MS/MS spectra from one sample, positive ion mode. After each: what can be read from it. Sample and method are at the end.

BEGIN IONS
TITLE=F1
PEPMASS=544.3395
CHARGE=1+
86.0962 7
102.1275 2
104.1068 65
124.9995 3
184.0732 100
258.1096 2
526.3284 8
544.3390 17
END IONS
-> [M+H]+ of LPC 20:4, C28H50NO7P (rule-based lipid annotation). RT 142 s. Collision energy 30.

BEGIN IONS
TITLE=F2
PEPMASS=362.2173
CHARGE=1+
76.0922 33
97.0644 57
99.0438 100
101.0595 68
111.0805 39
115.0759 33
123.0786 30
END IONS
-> Composition C17H32NO7+; not identified further. Estimated probability 0.97. RT 143 s. Collision energy 30.
Candidates for C17H28O7 [M+NH4]+, with the chance of each: [6-oxo-6-(2-prop-2-enoyloxyethoxy)hexyl] 6-hydroxyhexanoate, C=CC(=O)OCCOC(=O)CCCCCOC(=O)CCCCCO 0.11; C=CC(=O)OCCCOC(C1COC(C)(C)O1)C1COC(C)(C)O1 0.04; not listed 0.85

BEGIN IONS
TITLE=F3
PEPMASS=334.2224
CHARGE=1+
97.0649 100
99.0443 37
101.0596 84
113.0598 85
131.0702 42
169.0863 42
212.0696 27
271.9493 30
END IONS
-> Composition C16H32NO6+; not identified further. Estimated probability 0.95. RT 143 s. Collision energy 30.

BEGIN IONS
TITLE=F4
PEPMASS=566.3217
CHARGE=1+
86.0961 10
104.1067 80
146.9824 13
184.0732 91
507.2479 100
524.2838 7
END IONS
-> Composition C28H50NNaO7P+; not identified further. Estimated probability 1.00. RT 143 s. Collision energy 30.

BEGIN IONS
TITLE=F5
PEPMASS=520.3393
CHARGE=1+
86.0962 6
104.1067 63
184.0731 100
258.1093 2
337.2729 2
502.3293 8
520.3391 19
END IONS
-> lysophosphatidylcholine; LPC 18:2; C26H50NO7P; [M+H]+. The chain is known only by its carbons and double bonds. RT 146 s. Collision energy 30.

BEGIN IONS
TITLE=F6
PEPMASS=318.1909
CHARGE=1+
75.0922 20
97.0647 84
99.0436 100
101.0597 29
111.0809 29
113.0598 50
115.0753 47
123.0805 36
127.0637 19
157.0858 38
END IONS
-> Ion formula probably C15H28NO6+. Estimated probability 0.87. RT 146 s. Collision energy 30.

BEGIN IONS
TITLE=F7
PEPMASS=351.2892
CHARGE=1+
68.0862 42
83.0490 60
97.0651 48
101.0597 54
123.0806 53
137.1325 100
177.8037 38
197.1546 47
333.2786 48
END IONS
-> Ion formula probably C22H39O3+. Estimated probability 0.80. RT 146 s. Collision energy 30.

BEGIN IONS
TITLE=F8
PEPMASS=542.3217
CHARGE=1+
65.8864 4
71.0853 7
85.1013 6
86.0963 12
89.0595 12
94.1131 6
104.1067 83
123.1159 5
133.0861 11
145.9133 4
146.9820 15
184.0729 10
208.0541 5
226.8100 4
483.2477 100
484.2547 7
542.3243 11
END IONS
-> Ion C26H50NNaO7P+, likely [M+Na]+ of C26H50NO7P; structure open. Estimated probability 0.96. RT 146 s. Collision energy 30.

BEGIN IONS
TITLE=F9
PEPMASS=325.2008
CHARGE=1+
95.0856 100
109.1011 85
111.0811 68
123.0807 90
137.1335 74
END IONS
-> Composition C18H29O5+; not identified further. Estimated probability 0.90. RT 146 s. Collision energy 30.

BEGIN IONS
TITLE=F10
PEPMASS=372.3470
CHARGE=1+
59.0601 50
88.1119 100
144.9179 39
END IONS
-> Composition C22H46NO3+; not identified further. Estimated probability 0.90. RT 147 s. Collision energy 30.

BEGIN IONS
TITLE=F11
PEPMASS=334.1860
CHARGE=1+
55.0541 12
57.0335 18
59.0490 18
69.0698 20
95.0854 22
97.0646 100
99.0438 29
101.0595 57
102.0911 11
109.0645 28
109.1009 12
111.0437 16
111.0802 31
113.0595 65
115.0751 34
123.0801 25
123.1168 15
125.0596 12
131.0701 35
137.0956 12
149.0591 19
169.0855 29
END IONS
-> Composition C15H28NO7+; not identified further. Estimated probability 0.98. RT 147 s. Collision energy 30.

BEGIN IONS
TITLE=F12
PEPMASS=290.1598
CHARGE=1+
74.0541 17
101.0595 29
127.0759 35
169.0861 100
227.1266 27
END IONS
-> Composition C13H24NO6+; not identified further. Estimated probability 0.95. RT 147 s. Collision energy 30.

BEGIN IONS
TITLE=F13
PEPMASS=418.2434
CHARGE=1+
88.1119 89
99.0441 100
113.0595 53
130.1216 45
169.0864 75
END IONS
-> Composition C20H36NO8+; not identified further. Estimated probability 0.91. RT 147 s. Collision energy 30.

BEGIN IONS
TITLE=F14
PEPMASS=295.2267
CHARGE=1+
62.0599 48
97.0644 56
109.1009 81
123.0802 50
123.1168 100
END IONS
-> Composition C18H31O3+; not identified further. Estimated probability 0.99. RT 148 s. Collision energy 30.

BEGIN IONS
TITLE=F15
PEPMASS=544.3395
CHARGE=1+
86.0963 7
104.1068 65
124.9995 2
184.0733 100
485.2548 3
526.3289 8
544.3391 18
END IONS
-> Fragments are those of a lysophosphatidylcholine. Mass fits LPC 20:4, C28H50NO7P, as [M+H]+. RT 149 s. Collision energy 30.

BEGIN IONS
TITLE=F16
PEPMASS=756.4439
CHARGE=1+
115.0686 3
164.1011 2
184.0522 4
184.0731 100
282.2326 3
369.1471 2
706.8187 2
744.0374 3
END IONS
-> Level 4: C40H59F2N7O3S | [M+H]+. RT 149 s. Collision energy 30.

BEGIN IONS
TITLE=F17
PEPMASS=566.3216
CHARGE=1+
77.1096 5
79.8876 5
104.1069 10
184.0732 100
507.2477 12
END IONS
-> Composition C28H50NNaO7P+; not identified further. Estimated probability 1.00. RT 149 s. Collision energy 30.

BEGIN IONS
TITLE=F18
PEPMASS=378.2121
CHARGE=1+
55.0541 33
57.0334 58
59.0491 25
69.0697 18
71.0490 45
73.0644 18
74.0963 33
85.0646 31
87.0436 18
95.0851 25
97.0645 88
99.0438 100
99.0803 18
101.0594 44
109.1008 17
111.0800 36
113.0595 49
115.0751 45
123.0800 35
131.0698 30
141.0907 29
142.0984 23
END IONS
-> Composition C17H32NO8+; not identified further. Estimated probability 0.91. RT 150 s. Collision energy 30.

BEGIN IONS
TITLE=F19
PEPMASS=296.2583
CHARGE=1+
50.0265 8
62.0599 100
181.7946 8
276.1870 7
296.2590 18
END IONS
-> Composition C18H34NO2+; not identified further. Likely class: Organonitrogen compounds. Estimated probability 0.95. RT 150 s. Collision energy 30.

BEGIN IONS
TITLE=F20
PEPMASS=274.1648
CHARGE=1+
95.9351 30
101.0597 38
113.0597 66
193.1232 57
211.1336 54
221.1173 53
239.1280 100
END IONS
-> Ion C13H24NO5+, likely [M+NH4]+ of C13H20O5; structure open. Estimated probability 0.98. RT 150 s. Collision energy 30.

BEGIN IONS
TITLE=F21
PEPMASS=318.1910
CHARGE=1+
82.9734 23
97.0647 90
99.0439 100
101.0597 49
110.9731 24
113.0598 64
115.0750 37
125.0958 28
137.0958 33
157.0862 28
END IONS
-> Composition C15H28NO6+; not identified further. Estimated probability 0.99. RT 152 s. Collision energy 30.

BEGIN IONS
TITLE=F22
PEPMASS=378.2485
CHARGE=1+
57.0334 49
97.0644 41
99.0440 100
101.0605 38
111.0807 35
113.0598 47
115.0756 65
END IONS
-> Composition C18H36NO7+; not identified further. Estimated probability 0.90. RT 152 s. Collision energy 30.

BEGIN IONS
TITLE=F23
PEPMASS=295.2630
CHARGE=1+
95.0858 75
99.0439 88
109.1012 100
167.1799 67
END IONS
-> Composition C19H35O2+; not identified further. Estimated probability 0.97. RT 153 s. Collision energy 30.

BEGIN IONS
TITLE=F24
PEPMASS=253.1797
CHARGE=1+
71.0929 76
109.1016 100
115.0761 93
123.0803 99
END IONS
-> Composition C15H25O3+; not identified further. Estimated probability 0.97. RT 153 s. Collision energy 30.

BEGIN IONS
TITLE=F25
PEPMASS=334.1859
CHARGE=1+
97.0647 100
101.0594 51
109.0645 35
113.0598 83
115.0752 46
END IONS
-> Composition C15H28NO7+; not identified further. Estimated probability 0.94. RT 153 s. Collision energy 30.

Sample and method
Source: Caenorhabditis elegans
Acquired on: Thermo Orbitrap ID-X Tribrid
Study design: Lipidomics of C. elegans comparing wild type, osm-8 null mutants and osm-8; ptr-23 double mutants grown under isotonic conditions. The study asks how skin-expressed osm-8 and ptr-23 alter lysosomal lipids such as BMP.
Material: whole worms (day 1 adults)
Method: positive mode lipidomics, C18
Time: day 1 adult
Genotype: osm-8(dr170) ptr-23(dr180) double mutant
Medium: NGM plates with OP50, 51 mM NaCl
Study: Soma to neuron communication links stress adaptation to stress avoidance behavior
